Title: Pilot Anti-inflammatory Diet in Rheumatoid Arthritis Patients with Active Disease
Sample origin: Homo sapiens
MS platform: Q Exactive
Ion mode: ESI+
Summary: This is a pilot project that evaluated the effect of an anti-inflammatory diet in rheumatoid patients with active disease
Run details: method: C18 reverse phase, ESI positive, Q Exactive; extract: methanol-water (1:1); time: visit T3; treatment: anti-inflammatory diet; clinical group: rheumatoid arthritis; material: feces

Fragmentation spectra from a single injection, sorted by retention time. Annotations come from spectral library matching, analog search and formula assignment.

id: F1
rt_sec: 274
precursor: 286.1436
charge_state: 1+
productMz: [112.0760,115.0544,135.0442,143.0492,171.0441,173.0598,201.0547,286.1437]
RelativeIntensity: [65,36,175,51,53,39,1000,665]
ion: ["C6H10NO+","C9H7+","C8H7O2+","C10H7O+","C11H7O2+","C11H9O2+","C12H9O3+ (C5H11N lost)","C17H20NO3+ precursor"]
Call: [M+H]+ of Piperine (C17H19NO3); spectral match. O=C(C=CC=Cc1ccc2c(c1)OCO2)N1CCCCC1 Stereochemistry is not determined. (Alkaloids and derivatives)

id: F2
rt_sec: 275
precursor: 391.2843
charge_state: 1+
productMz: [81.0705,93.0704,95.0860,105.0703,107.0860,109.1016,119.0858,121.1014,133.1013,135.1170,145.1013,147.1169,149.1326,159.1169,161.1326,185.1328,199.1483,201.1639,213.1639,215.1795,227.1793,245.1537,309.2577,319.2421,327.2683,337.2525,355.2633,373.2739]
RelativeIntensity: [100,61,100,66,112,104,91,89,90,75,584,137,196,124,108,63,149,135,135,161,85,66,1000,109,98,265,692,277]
ion: ["C6H9+","C7H9+","C7H11+","C8H9+","C8H11+","C8H13+","C9H11+","C9H13+","C10H13+","C10H15+","C11H13+","C11H15+","C11H17+","C12H15+","C12H17+","C14H17+","C15H19+","C15H21+","C16H21+","C16H23+","C17H23+","C16H21O2+","C23H33+ (CH6O4 lost)","C24H31+ (H8O4 lost)","C23H35O+ (CH2O2 + H2O lost)","C24H33O+ (3 H2O lost)","C24H35O2+ (2 H2O lost)","C24H37O3+ (H2O lost)"]
Call: 12-Ketolithocholic acid, C24H38O4, [M+H]+, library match (level 2). SMILES CC(CCC(=O)O)C1CCC2C3CCC4CC(O)CCC4(C)C3CC(=O)C12C. (Lipids and lipid-like molecules > Steroids and steroid derivatives)

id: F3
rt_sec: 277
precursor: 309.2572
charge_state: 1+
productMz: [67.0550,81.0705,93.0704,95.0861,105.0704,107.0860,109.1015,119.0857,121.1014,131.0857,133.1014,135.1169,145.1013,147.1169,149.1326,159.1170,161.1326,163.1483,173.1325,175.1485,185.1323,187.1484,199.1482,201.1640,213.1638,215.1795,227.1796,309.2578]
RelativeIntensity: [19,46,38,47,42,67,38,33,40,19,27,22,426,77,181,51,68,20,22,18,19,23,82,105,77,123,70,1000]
ion: ["C5H7+","C6H9+","C7H9+","C7H11+","C8H9+","C8H11+","C8H13+","C9H11+","C9H13+","C10H11+","C10H13+","C10H15+","C11H13+","C11H15+","C11H17+","C12H15+","C12H17+","C12H19+","C13H17+","C13H19+","C14H17+","C14H19+","C15H19+","C15H21+","C16H21+ (C7H12 lost)","C16H23+ (C7H10 lost)","C17H23+ (C6H10 lost)","C23H33+ precursor"]
Call: Ion formula C23H33+; adduct and structure open. May be an in-source fragment. (p = 0.97)

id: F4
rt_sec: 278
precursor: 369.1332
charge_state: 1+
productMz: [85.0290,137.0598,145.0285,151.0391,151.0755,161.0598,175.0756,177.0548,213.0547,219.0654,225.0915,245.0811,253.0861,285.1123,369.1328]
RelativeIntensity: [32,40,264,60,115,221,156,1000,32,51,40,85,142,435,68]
ion: [null,"C8H9O2+","C9H5O2+","C8H7O3+","C9H11O2+","C10H9O2+","C11H11O2+","C10H9O3+","C13H9O3+","C12H11O4+","C15H13O2+","C14H13O4+","C16H13O3+","C17H17O4+ (C4H4O2 lost)","C21H21O6+ precursor"]
Call: [M+H]+ of curcumin (C21H20O6); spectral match. COc1cc(C=CC(=O)CC(=O)C=Cc2ccc(O)c(OC)c2)ccc1O Ambiguous: COc1ccc(C=CC(=O)CC(=O)C=Cc2cccc(O)c2OC)cc1O fits too. (Phenylpropanoids and polyketides > Diarylheptanoids)

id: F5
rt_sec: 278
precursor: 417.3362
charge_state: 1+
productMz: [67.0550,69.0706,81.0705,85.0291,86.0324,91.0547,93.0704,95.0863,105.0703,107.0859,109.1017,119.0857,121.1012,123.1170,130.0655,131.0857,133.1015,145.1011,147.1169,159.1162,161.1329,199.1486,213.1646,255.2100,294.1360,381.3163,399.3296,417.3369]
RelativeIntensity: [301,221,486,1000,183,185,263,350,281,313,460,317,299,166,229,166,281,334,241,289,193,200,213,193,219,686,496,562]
ion: ["C5H7+","C5H9+","C6H9+","C4H5O2+",null,"C7H7+","C7H9+","C7H11+","C8H9+","C8H11+","C8H13+","C9H11+","C9H13+","C9H15+",null,"C10H11+","C10H13+","C11H13+","C11H15+","C12H15+","C12H17+","C15H19+","C16H21+",null,null,"C27H41O+ (2 H2O lost)",null,"C27H45O3+ precursor"]
Call: Ion formula C27H45O3+; adduct and structure open. Likely class: Steroids and steroid derivatives. (p = 1.00).
Ranked candidates: Secalciferol, C=C1CCC(O)CC1=CC=C1CCCC2(C)C1CCC2C(C)CCC(O)C(C)(C)O as [M+H]+ 0.13 | Calcitriol, C=C1C(=CC=C2CCCC3(C)C2CCC3C(C)CCCC(C)(C)O)CC(O)CC1O as [M+H]+ 0.05 | epoxy-7alpha-hydroxycholesterol, CC(CCC1OC1(C)C)C1CCC2C3C(O)C=C4CC(O)CCC4(C)C3CCC12C as [M+H]+ 0.04 | CC(CCCC(C)(O)CO)C1CCC2C3C(O)C(O)C4CC(O)CCC4(C)C3CCC12C as [M+H-2H2O]+ 0.03 | none of these 0.75

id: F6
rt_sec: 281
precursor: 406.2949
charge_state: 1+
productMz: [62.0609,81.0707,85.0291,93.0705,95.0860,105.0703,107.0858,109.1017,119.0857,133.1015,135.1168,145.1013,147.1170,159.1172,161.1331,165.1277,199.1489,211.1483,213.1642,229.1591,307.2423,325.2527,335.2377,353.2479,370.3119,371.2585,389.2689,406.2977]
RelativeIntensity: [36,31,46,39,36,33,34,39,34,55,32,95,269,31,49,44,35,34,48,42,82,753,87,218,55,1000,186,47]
ion: [null,null,"C4H5O2+",null,null,null,null,null,null,"C10H13+",null,"C11H13+","C11H15+",null,"C12H17+","C11H17O+",null,null,"C16H21+","C16H21O+","C23H31+ (CH9NO4 lost)","C23H33O+ (CH7NO3 lost)","C24H31O+ (H9NO3 lost)","C24H33O2+ (2 H2O + NH3 lost)",null,"C24H35O3+ (H2O + NH3 lost)","C24H37O4+ (NH3 lost)","C24H40NO4+ precursor"]
Call: Ion formula C24H40NO4+; adduct and structure open. Likely class: Steroids and steroid derivatives. (p = 1.00)

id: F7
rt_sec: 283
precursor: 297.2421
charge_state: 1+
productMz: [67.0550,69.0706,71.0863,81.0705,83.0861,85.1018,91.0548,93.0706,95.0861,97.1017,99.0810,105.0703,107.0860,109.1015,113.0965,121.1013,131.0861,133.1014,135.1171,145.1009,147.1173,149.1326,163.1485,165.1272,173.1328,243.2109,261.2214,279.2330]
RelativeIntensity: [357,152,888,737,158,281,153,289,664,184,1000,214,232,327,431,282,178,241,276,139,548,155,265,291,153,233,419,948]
ion: ["C5H7+","C5H9+","C5H11+","C6H9+","C6H11+","C6H13+","C7H7+","C7H9+","C7H11+","C7H13+","C6H11O+","C8H9+","C8H11+","C8H13+","C7H13O+","C9H13+","C10H11+","C10H13+","C10H15+","C11H13+","C11H15+","C11H17+","C12H19+","C11H17O+",null,"C18H27+ (3 H2O lost)","C18H29O+ (2 H2O lost)","C18H31O2+ (H2O lost)"]
Call: Ion formula C18H33O3+; adduct and structure open. (p = 1.00)

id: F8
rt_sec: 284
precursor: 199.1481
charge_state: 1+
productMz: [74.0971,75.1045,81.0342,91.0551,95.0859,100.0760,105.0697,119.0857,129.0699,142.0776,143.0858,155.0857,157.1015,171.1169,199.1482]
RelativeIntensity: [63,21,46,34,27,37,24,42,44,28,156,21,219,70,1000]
ion: [null,null,null,"C7H7+","C7H11+",null,"C8H9+ (C7H10 lost)","C9H11+ (C6H8 lost)","C10H9+ (C5H10 lost)","C11H10+•","C11H11+ (C4H8 lost)","C12H11+ (C3H8 lost)","C12H13+ (C3H6 lost)","C13H15+ (C2H4 lost)","C15H19+ precursor"]
Call: Ion formula C15H19+; adduct and structure open. (p = 1.00)

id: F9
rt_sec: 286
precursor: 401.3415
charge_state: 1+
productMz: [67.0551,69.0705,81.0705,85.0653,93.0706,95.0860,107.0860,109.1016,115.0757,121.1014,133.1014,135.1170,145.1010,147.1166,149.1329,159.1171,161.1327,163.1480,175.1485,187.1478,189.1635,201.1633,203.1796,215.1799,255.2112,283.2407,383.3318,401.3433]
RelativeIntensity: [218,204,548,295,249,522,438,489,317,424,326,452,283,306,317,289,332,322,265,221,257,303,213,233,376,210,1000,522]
ion: ["C5H7+","C5H9+","C6H9+","C5H9O+","C7H9+","C7H11+","C8H11+","C8H13+","C6H11O2+","C9H13+","C10H13+","C10H15+","C11H13+","C11H15+","C11H17+","C12H15+","C12H17+","C12H19+","C13H19+","C14H19+","C14H21+","C15H21+","C15H23+","C16H23+","C19H27+",null,"C27H43O+ (H2O lost)","C27H45O2+ precursor"]
Call: Ion formula C27H45O2+; adduct and structure open. (p = 1.00).
Ranked candidates: CC(=CO)C(=O)CCC(C)C1CCC2C3CCC4CCCCC4(C)C3CCC12C as [M+H]+ 0.08 | Dihydroxycholesterol, CC(CCCC(C)C1CCC2C3CC=C4CC(O)CCC4(C)C3CCC12C)C(O)O as [M+H-H2O]+ 0.04 | 25-epoxycholesterol, CC(CCC1OC1(C)C)C1CCC2C3CC=C4CC(O)CCC4(C)C3CCC12C as [M+H]+ 0.03 | cholesta-5,7-dien-3beta,25-diol, CC(CCCC(C)(C)O)C1CCC2C3=CC=C4CC(O)CCC4(C)C3CCC21C as [M+H]+ 0.03 | none of these 0.82

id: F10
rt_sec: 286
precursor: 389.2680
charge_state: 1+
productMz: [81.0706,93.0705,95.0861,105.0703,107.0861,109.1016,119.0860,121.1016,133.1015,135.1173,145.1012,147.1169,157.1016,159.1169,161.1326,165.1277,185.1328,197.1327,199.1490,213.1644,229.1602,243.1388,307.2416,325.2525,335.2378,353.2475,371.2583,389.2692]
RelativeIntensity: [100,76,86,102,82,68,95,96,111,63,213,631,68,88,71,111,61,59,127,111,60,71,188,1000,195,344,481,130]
ion: ["C6H9+","C7H9+","C7H11+","C8H9+","C8H11+","C8H13+","C9H11+","C9H13+","C10H13+","C10H15+","C11H13+","C11H15+","C12H13+","C12H15+","C12H17+","C11H17O+","C14H17+","C15H17+","C15H19+","C16H21+","C16H21O+","C16H19O2+","C23H31+ (CH6O4 lost)","C23H33O+ (CH2O2 + H2O lost)","C24H31O+ (3 H2O lost)","C24H33O2+ (2 H2O lost)","C24H35O3+ (H2O lost)","C24H37O4+ precursor"]
Call: Ion formula C24H37O4+; adduct and structure open. Likely class: Steroids and steroid derivatives. (p = 1.00)

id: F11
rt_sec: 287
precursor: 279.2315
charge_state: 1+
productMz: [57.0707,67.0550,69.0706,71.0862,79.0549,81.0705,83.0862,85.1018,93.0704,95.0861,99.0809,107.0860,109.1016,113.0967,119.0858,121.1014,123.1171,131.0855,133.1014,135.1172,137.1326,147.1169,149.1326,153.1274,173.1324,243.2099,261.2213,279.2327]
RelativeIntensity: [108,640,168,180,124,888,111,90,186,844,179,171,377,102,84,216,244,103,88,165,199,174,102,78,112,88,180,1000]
ion: ["C4H9+","C5H7+","C5H9+","C5H11+","C6H7+","C6H9+","C6H11+","C6H13+","C7H9+","C7H11+","C6H11O+","C8H11+","C8H13+","C7H13O+","C9H11+","C9H13+","C9H15+","C10H11+","C10H13+","C10H15+","C10H17+","C11H15+","C11H17+","C10H17O+",null,null,"C18H29O+ (H2O lost)","C18H31O2+ precursor"]
Call: Ion formula C18H31O2+; adduct and structure open. Likely class: Fatty Acyls. (p = 1.00)

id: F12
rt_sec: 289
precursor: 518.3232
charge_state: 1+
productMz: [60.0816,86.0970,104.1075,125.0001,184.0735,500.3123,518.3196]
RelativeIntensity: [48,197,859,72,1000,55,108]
ion: ["C3H10N+","C5H12N+","C5H14NO+","C2H6O4P+","C5H15NO4P+",null,"C26H49NO7P+ precursor"]
Call: [M+H]+ of LPC 18:3, C26H48NO7P (rule-based lipid annotation). Double-bond position and branching are not determined.

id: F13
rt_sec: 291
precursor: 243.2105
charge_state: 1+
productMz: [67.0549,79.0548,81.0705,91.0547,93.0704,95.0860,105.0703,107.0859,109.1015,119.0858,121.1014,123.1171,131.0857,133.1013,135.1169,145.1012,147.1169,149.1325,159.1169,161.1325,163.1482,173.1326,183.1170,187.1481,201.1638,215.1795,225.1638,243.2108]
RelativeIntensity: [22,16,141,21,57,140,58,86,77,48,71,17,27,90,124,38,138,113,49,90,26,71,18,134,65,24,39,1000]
ion: ["C5H7+","C6H7+","C6H9+","C7H7+","C7H9+","C7H11+","C8H9+","C8H11+","C8H13+","C9H11+","C9H13+","C9H15+","C10H11+","C10H13+","C10H15+","C11H13+ (C7H14 lost)","C11H15+ (C7H12 lost)","C11H17+ (C7H10 lost)","C12H15+ (C6H12 lost)","C12H17+ (C6H10 lost)","C12H19+ (C6H8 lost)","C13H17+ (C5H10 lost)",null,"C14H19+ (C4H8 lost)","C15H21+ (C3H6 lost)","C16H23+ (C2H4 lost)",null,"C18H27+ precursor"]
Call: Ion formula C18H27+; adduct and structure open. (p = 1.00)

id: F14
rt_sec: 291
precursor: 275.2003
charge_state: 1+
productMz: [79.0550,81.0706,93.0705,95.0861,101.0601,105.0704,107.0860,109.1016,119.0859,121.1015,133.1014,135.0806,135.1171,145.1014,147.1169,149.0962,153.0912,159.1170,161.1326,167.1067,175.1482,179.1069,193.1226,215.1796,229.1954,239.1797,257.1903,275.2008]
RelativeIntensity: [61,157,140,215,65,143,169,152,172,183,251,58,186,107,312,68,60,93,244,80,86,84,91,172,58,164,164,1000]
ion: ["C6H7+","C6H9+","C7H9+","C7H11+","C5H9O2+","C8H9+","C8H11+","C8H13+","C9H11+","C9H13+","C10H13+","C9H11O+","C10H15+","C11H13+","C11H15+","C10H13O+","C9H13O2+","C12H15+","C12H17+","C10H15O2+","C13H19+","C11H15O2+ (C7H12 lost)","C12H17O2+ (C6H10 lost)","C16H23+ (C2H4O2 lost)","C17H25+ (CH2O2 lost)","C18H23+ (2 H2O lost)","C18H25O+ (H2O lost)","C18H27O2+ precursor"]
Call: Ion formula C18H27O2+; adduct and structure open. Likely class: Fatty Acyls. (p = 1.00)

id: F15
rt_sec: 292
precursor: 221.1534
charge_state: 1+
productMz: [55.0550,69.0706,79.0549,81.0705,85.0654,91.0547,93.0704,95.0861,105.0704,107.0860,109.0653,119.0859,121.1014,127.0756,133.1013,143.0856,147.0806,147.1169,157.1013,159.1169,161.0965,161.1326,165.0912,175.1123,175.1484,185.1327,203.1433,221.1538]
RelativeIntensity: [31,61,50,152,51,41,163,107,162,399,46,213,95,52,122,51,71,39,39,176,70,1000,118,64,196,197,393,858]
ion: [null,"C5H9+","C6H7+","C6H9+","C5H9O+","C7H7+","C7H9+","C7H11+","C8H9+","C8H11+","C7H9O+","C9H11+","C9H13+","C7H11O2+ (C7H10 lost)","C10H13+ (C4H8O2 lost)","C11H11+ (C3H10O2 lost)","C10H11O+ (C4H10O lost)",null,null,"C12H15+ (C2H6O2 lost)","C11H13O+ (C3H8O lost)","C12H17+ (C2H4O2 lost)","C10H13O2+ (C4H8 lost)","C12H15O+ (C2H6O lost)","C13H19+ (CH2O2 lost)","C14H17+ (2 H2O lost)","C14H19O+ (H2O lost)","C14H21O2+ precursor"]
Call: Likely formula C14H20O2 ([M+H]+, ion C14H21O2+). (p = 0.86)

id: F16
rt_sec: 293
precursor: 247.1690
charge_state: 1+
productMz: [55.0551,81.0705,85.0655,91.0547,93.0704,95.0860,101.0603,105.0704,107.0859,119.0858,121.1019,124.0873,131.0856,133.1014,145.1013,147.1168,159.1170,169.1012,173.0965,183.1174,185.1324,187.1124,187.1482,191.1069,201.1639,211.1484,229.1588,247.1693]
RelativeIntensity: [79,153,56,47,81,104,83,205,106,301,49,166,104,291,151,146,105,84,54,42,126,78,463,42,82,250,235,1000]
ion: ["C4H7+","C6H9+","C5H9O+","C7H7+","C7H9+","C7H11+","C5H9O2+","C8H9+","C8H11+","C9H11+","C9H13+",null,"C10H11+","C10H13+","C11H13+","C11H15+","C12H15+ (C4H8O2 lost)","C13H13+ (C3H10O2 lost)","C12H13O+ (C4H10O lost)","C14H15+ (C2H8O2 lost)","C14H17+ (C2H6O2 lost)","C13H15O+ (C3H8O lost)","C14H19+ (C2H4O2 lost)","C12H15O2+ (C4H8 lost)","C15H21+ (CH2O2 lost)","C16H19+ (2 H2O lost)","C16H21O+ (H2O lost)","C16H23O2+ precursor"]
Call: Ion formula C16H23O2+; adduct and structure open. (p = 1.00)

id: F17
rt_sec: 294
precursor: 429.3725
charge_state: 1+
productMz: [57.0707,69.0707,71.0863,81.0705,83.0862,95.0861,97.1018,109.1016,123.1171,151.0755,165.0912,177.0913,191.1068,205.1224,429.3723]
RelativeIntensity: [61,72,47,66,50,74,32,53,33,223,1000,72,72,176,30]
ion: ["C4H9+","C5H9+","C5H11+","C6H9+","C6H11+","C7H11+",null,"C8H13+",null,"C9H11O2+","C10H13O2+","C11H13O2+","C12H15O2+","C13H17O2+","C29H49O2+ precursor"]
Call: Ion formula probably C29H49O2+. (p = 0.87)

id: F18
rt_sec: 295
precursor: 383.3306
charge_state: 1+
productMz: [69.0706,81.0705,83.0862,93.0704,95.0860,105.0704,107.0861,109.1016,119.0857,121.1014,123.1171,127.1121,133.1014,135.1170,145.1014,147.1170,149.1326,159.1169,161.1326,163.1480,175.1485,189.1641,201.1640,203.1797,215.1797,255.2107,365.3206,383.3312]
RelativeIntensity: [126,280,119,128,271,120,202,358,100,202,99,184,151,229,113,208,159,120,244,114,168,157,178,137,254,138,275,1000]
ion: ["C5H9+","C6H9+","C6H11+","C7H9+","C7H11+","C8H9+","C8H11+","C8H13+","C9H11+","C9H13+","C9H15+","C8H15O+","C10H13+","C10H15+","C11H13+","C11H15+","C11H17+","C12H15+","C12H17+","C12H19+","C13H19+","C14H21+","C15H21+","C15H23+","C16H23+","C19H27+","C27H41+ (H2O lost)","C27H43O+ precursor"]
Call: Ion formula C27H43O+; adduct and structure open. Likely class: Steroids and steroid derivatives. (p = 1.00)

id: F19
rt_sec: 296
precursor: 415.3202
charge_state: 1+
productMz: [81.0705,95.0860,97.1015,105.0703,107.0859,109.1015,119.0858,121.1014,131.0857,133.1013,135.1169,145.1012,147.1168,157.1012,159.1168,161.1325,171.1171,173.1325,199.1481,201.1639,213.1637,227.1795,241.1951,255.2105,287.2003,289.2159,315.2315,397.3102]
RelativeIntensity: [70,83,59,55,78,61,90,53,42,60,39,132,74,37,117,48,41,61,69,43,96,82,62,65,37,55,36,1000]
ion: ["C6H9+","C7H11+","C7H13+","C8H9+","C8H11+","C8H13+","C9H11+","C9H13+","C10H11+","C10H13+",null,"C11H13+","C11H15+",null,"C12H15+","C12H17+","C13H15+","C13H17+","C15H19+","C15H21+","C16H21+","C17H23+","C18H25+","C19H27+",null,"C19H29O2+",null,"C27H41O2+ (H2O lost)"]
Call: Ion formula C27H43O3+; adduct and structure open. Likely class: Steroids and steroid derivatives. (p = 1.00)

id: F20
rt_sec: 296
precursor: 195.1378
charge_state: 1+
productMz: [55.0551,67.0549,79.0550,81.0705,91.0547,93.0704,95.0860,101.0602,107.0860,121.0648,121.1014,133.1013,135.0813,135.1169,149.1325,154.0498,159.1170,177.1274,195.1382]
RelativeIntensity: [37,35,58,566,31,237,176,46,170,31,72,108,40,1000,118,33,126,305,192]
ion: [null,null,"C6H7+","C6H9+",null,"C7H9+","C7H11+","C5H9O2+ (C7H10 lost)","C8H11+ (C4H8O2 lost)",null,"C9H13+ (C3H6O2 lost)","C10H13+ (C2H6O2 lost)","C9H11O+ (C3H8O lost)","C10H15+ (C2H4O2 lost)","C11H17+ (CH2O2 lost)",null,"C12H15+ (2 H2O lost)","C12H17O+ (H2O lost)","C12H19O2+ precursor"]
Call: Ion formula C12H19O2+; adduct and structure open. (p = 1.00)

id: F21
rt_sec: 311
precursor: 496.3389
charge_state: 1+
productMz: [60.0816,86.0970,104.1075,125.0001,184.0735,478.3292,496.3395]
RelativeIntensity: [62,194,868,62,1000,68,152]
ion: ["C3H10N+","C5H12N+","C5H14NO+","C2H6O4P+","C5H15NO4P+","C24H49NO6P+ (H2O lost)","C24H51NO7P+ precursor"]
Call: Fragments are those of a lysophosphatidylcholine. Mass fits LPC 16:0, C24H50NO7P, as [M+H]+. The spectrum gives chain length, not branching or attachment site.

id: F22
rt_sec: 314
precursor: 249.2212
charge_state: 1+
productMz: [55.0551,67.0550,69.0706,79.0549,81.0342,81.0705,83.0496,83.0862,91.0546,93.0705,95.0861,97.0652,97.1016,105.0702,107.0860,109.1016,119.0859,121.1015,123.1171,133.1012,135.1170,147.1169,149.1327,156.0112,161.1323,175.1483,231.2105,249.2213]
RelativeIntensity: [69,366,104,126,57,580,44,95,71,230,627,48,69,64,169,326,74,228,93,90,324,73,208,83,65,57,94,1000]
ion: ["C4H7+","C5H7+","C5H9+","C6H7+","C5H5O+","C6H9+","C5H7O+","C6H11+","C7H7+","C7H9+","C7H11+","C6H9O+","C7H13+","C8H9+","C8H11+","C8H13+","C9H11+","C9H13+","C9H15+","C10H13+","C10H15+","C11H15+","C11H17+",null,"C12H17+ (C5H12O lost)","C13H19+ (C4H10O lost)",null,"C17H29O+ precursor"]
Call: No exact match. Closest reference: FA 18:2 ([M+H-H2O]+ 263.2369), shifted by -14.0157 (-CH2). That gives C17H29O+. Treat the relationship as a lead only.
